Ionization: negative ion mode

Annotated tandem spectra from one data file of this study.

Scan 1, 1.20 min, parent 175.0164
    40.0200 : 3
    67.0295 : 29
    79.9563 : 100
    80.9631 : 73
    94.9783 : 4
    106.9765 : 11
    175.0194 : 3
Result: Likely formula C5H8N2O3S ([M-H]-, ion C5H7N2O3S-). Confidence 1.00.
Candidates, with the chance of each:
2-(1H-imidazol-3-ium-3-yl)ethanesulfonic acid, O=S(=O)(O)CC[n+]1cc[nH]c1 as [M-H]- (0.06)
O=S(=O)(O)CCn1cccn1 as [M-H]- (in silico) (0.06)
not listed (0.88)
Fragment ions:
175.0194: C5H7N2O3S- (precursor)
67.0295: C3H3N2-

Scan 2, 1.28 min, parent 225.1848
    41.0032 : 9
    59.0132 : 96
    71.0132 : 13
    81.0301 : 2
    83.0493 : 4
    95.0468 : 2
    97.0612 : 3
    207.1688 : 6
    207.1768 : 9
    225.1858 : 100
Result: Ion formula C14H25O2-; adduct and structure open. Likely class: Fatty Acyls. May be an in-source fragment. Confidence 0.98.
Fragment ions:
225.1858: C14H25O2- (precursor)
207.1768: C14H23O-
71.0132: C3H3O2-
59.0132: C2H3O2-
41.0032: C2HO-

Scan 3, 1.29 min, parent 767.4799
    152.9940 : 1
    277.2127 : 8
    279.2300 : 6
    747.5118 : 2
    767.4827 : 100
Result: Likely formula C42H73O10P ([M-H]-, ion C42H72O10P-). Likely class: Glycerophospholipids. Confidence 0.99.

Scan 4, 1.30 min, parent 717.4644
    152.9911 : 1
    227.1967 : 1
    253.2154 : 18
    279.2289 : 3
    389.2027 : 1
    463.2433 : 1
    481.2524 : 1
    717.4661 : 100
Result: Likely formula C38H71O10P ([M-H]-, ion C38H70O10P-). Likely class: Glycerophospholipids. Confidence 1.00.
Fragment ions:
717.4661: C38H70O10P- (precursor)
463.2433: C22H40O8P-
253.2154: C16H29O2-

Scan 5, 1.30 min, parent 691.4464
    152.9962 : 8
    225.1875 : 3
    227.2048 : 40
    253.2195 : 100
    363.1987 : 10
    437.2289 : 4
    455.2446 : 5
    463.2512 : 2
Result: Likely formula C36H69O10P ([M-H]-, ion C36H68O10P-). Likely class: Glycerophospholipids. Confidence 0.97.
Fragment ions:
455.2446: C20H40O9P-
437.2289: C20H38O8P-
253.2195: C16H29O2-
227.2048: C14H27O2-
152.9962: C3H6O5P-

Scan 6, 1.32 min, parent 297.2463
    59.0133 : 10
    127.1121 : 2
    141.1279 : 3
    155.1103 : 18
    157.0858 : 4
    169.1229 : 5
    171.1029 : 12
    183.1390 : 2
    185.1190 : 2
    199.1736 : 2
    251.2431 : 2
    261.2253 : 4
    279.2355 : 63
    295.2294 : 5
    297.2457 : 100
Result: Likely formula C18H34O3 ([M-H]-, ion C18H33O3-). Likely class: Fatty Acyls. Confidence 0.93.
Fragment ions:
297.2457: C18H33O3- (precursor)
279.2355: C18H31O2-
261.2253: C18H29O-
171.1029: C9H15O3-
169.1229: C10H17O2-
157.0858: C8H13O3-
155.1103: C9H15O2-
141.1279: C9H17O-
59.0133: C2H3O2-

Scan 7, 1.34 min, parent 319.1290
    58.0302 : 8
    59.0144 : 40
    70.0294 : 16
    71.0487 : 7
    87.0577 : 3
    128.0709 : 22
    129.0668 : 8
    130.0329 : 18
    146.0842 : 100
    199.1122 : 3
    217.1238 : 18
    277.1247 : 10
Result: Likely formula C13H24N2O5S ([M-H]-, ion C13H23N2O5S-). Likely class: Carboxylic acids and derivatives. Confidence 0.97.
Candidates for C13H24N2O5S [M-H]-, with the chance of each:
CC(=O)OC(C(=O)NCCC(=O)NCCS)C(C)(C)CO (in silico) (0.09)
CC(=O)OCC(C)(C)C(O)C(=O)NCCC(=O)NCCS (0.04)
not listed (0.87)
Fragment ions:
277.1247: C11H21N2O4S-
146.0842: C6H12NO3-
130.0329: C5H8NOS-
129.0668: C5H9N2O2-
128.0709: C6H10NO2-
71.0487: C4H7O-
70.0294: C3H4NO-
59.0144: C2H3O2-
58.0302: C2H4NO-

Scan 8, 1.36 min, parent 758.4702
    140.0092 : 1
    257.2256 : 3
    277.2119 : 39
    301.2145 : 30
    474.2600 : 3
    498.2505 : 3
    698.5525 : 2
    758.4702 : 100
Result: Likely formula C43H70NO8P ([M-H]-, ion C43H69NO8P-). Likely class: Glycerophospholipids. Confidence 0.98.
Fragment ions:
474.2600: C23H41NO7P-
257.2256: C19H29-

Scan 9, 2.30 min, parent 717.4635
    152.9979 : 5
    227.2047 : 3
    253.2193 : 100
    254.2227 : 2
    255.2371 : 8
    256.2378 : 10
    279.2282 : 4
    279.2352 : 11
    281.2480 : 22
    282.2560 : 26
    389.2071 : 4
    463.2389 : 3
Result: Likely formula C38H71O10P ([M-H]-, ion C38H70O10P-). Likely class: Glycerophospholipids. Confidence 0.97.
Fragment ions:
281.2480: C18H33O2-
279.2352: C18H31O2-
255.2371: C16H31O2-
253.2193: C16H29O2-
152.9979: C3H6O5P-

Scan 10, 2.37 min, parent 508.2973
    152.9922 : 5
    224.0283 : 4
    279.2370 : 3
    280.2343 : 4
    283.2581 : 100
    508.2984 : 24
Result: Likely formula C24H48NO8P ([M-H]-, ion C24H47NO8P-). Likely class: Glycerophospholipids. Confidence 0.97.
Candidates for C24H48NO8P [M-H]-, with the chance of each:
CCCCCCCCCCCCCCCCCC(=O)OCC(O)COP(=O)(O)OCCNC=O (in silico) (0.20)
CCCCCCCCCCCCCCCCCC(=O)OCC(COP(=O)(O)OCCN)OC=O (0.04)
not listed (0.76)

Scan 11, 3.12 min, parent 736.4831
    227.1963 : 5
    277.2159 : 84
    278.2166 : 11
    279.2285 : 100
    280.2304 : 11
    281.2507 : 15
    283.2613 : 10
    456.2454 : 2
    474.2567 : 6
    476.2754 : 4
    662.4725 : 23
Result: Likely formula C41H72NO8P ([M-H]-, ion C41H71NO8P-). Likely class: Glycerophospholipids. Confidence 0.96.
Fragment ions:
476.2754: C23H43NO7P-
281.2507: C18H33O2-
277.2159: C18H29O2-

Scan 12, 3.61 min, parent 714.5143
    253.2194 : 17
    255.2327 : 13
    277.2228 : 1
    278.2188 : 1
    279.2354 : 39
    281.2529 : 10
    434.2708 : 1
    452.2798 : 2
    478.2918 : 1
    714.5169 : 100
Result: Likely formula C39H74NO8P ([M-H]-, ion C39H73NO8P-). Confidence 0.97.
Fragment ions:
714.5169: C39H73NO8P- (precursor)
452.2798: C21H43NO7P-
281.2529: C18H33O2-
279.2354: C18H31O2-
255.2327: C16H31O2-
253.2194: C16H29O2-

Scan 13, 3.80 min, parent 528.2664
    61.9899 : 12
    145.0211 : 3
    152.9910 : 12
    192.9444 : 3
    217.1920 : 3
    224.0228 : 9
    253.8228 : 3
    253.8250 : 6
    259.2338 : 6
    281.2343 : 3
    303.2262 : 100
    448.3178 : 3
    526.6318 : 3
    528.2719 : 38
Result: Ion formula C24H44NNaO8P-; adduct and structure open. Likely class: Glycerophospholipids. This ion alone may not settle the call. Confidence 0.95.

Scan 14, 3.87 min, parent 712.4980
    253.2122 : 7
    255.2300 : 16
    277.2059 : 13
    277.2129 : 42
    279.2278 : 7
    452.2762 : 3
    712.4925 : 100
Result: Likely formula C39H72NO8P ([M-H]-, ion C39H71NO8P-). Likely class: Glycerophospholipids. Confidence 0.94.
Fragment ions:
712.4925: C39H71NO8P- (precursor)
452.2762: C21H43NO7P-

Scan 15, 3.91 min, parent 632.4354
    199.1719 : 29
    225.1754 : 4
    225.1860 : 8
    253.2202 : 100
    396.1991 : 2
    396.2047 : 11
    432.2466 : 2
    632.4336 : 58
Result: Lipid PE 28:1 (C33H64NO8P, [M-H]-); chains and positions are not fixed. Confidence 0.96.
Fragment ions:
632.4336: C33H63NO8P- (precursor)
253.2202: C16H29O2-
225.1860: C14H25O2-
199.1719: C12H23O2-

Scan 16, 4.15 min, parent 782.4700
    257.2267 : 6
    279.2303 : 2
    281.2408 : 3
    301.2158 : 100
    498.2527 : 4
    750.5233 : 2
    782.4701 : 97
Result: Likely formula C45H70NO8P ([M-H]-, ion C45H69NO8P-). Likely class: Glycerophospholipids. Confidence 0.97.
Fragment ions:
301.2158: C20H29O2-
257.2267: C19H29-

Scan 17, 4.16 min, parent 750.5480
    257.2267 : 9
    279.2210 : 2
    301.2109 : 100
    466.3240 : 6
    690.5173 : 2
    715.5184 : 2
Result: Likely formula C43H78NO7P ([M-H]-, ion C43H77NO7P-). Likely class: Glycerophospholipids. Confidence 0.99.
Fragment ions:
257.2267: C19H29-

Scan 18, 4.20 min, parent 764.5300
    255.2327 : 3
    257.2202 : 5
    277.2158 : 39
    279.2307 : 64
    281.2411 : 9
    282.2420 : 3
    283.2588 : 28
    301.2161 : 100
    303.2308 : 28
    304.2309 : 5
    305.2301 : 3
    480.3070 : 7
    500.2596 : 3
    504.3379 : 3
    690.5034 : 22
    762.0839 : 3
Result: Likely formula C43H76NO8P ([M-H]-, ion C43H75NO8P-). Confidence 1.00.
Fragment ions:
480.3070: C23H47NO7P-
304.2309: C19H30NO2-
303.2308: C20H31O2-
301.2161: C20H29O2-
277.2158: C18H29O2-

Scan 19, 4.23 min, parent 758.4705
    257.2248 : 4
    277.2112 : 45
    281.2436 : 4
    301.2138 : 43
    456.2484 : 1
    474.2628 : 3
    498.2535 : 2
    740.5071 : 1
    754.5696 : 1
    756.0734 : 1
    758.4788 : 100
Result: Likely formula C43H70NO8P ([M-H]-, ion C43H69NO8P-). Likely class: Glycerophospholipids. Confidence 0.97.
Fragment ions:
758.4788: C43H69NO8P- (precursor)
474.2628: C23H41NO7P-

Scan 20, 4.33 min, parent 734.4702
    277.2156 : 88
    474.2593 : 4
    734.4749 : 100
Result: Likely formula C41H70NO8P ([M-H]-, ion C41H69NO8P-). Likely class: Glycerophospholipids. Confidence 1.00.
Fragment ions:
734.4749: C41H69NO8P- (precursor)
474.2593: C23H41NO7P-
277.2156: C18H29O2-

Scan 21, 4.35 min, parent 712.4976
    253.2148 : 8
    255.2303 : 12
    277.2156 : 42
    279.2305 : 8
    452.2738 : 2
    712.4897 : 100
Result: Likely formula C39H72NO8P ([M-H]-, ion C39H71NO8P-). Likely class: Glycerophospholipids. Confidence 1.00.
Fragment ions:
712.4897: C39H71NO8P- (precursor)
277.2156: C18H29O2-

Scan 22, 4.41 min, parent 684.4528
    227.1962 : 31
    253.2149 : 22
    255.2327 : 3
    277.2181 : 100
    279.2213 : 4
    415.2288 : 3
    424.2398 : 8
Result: Likely formula C37H68NO8P ([M-H]-, ion C37H67NO8P-). Likely class: Glycerophospholipids. Confidence 0.98.
Fragment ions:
277.2181: C18H29O2-

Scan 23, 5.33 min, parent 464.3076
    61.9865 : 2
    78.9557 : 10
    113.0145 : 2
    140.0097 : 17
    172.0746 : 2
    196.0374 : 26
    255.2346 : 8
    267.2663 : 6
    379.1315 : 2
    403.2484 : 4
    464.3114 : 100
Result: Ion formula C23H47NO6P-; adduct and structure open. Likely class: Glycerophospholipids. Confidence 1.00.
Fragment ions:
464.3114: C23H47NO6P- (precursor)
255.2346: C16H31O2-
196.0374: C5H11NO5P-
172.0746: C4H15NO4P-

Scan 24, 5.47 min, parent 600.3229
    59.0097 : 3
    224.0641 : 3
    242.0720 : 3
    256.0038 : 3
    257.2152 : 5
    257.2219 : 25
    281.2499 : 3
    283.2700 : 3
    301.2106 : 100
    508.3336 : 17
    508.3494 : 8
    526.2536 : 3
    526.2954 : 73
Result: Ion formula C28H52NNaO9P-; adduct and structure open. This ion alone may not settle the call. Confidence 0.92.
Fragment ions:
257.2152: C15H29O3-

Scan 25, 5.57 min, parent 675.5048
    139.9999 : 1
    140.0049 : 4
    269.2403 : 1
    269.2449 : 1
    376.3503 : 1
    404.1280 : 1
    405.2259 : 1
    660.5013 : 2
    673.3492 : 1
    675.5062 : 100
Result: Ion formula C36H72N2O7P-; adduct and structure open. This ion alone may not settle the call. Confidence 0.91.

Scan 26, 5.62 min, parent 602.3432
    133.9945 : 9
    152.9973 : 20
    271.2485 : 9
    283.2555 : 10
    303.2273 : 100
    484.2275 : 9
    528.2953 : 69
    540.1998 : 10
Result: Ion formula C28H54NNaO9P-; adduct and structure open. This ion alone may not settle the call. Confidence 0.92.

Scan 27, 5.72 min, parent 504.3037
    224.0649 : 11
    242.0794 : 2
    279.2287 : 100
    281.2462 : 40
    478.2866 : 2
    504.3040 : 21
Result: Likely formula C25H48NO7P ([M-H]-, ion C25H47NO7P-). Likely class: Glycerophospholipids. Confidence 0.95.
Candidates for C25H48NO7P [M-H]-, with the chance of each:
CCCCCC=CCC=CCCCCCCCC(=O)OCC(O)COP(=O)(O)OCCN(C)C (in silico) (0.13)
CCCCCC=CCC=CCCCCCCCC(=O)OC(CO)COP(=O)(O)OCCN(C)C (0.13)
not listed (0.74)

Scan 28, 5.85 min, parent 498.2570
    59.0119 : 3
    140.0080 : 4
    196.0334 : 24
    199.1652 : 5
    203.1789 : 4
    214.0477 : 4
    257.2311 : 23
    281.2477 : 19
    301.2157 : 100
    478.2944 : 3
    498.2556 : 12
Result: Ion formula C23H42NNaO7P-; adduct and structure open. Likely class: Glycerophospholipids. This ion alone may not settle the call. Confidence 0.96.
Fragment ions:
257.2311: C19H29-

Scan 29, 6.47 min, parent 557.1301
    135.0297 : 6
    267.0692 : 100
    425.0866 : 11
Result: Ion formula C20H22N8NaO10-; adduct and structure open. This ion alone may not settle the call. Confidence 0.90.
